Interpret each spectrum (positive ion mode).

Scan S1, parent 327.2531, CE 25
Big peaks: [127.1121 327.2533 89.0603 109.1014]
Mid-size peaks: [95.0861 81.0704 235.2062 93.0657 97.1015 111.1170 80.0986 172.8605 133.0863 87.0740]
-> The ion is C19H35O4+. RT = 1114 s

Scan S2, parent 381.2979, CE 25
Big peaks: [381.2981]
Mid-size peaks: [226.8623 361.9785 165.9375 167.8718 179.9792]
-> Unknown. RT = 1113 s

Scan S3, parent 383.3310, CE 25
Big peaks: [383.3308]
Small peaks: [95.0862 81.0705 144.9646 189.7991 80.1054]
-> The ion is C27H43O+. Class: Steroids and steroid derivatives. RT = 1114 s.
Ranked candidates: 3,5-cholestadien-7-one, CC(C)CCCC(C)C1CCC2C3C(=O)C=C4C=CCCC4(C)C3CCC12C as [M+H]+: 42% | CC(C)CCCC(C)C1CCC2C3C(C=O)=C4C=CCCC4(C)C3CCC12C as [M+H]+: 9% | CC(C)CCCC(C)C1CCC2C3CCC4=CC=CC(=O)C4(C)C3CCC12C as [M+H]+: 5% | cholestan-6-oxo-3,5-diol (LMST01010126), CC(C)CCCC(C)C1CCC2C3CC(=O)C4(O)CC(O)CCC4(C)C3CCC12C as [M+H-2H2O]+: 3% | something else: 41%

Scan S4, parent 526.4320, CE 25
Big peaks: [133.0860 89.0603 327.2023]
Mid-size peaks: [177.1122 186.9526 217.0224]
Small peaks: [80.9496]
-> Likely formula C27H56O8 ([M+NH4]+, ion C27H60NO8+). RT = 1114 s.
Ranked candidates for C27H56O8 [M+NH4]+: CCCCCCCCCCCCCOCCOCCOCCOCCOCCOCCOCCO: 19% | CCCCCCCCCCCC(C)OCCOCCOCCOCCOCCOCCOCCO (in silico): 10% | something else: 71%

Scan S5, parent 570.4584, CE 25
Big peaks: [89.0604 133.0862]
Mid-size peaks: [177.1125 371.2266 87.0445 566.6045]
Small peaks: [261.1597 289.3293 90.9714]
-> Likely formula C29H60O9 ([M+NH4]+, ion C29H64NO9+). RT = 1116 s.
Ranked candidates for C29H60O9 [M+NH4]+: CCCCCCCCCCCC(C)OCCOCCOCCOCCOCCOCCOCCOCCO: 26% | CCCCCCCCCCCCCOCCOCCOCCOCCOCCOCCOCCOCCO: 14% | CCCCCCCCCCC(CC)OCCOCCOCCOCCOCCOCCOCCOCCO (in silico): 4% | CCCCCCC(CCCCCC)OCCOCCOCCOCCOCCOCCOCCOCCO (in silico): 3% | something else: 53%

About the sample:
Mass spectrometer: Thermo Q Exactive Orbitrap
Run type: pooled QC
Method: positive ion mode
Run details: chromatography: Reversed phase; ACQUITY UPLC CSH C18 (150 x 2.1mm,1.7um); material: Renal cancer cells (RCC4); sample source: Renal cancer cells (RCC4) Factor Value[Ion
Title: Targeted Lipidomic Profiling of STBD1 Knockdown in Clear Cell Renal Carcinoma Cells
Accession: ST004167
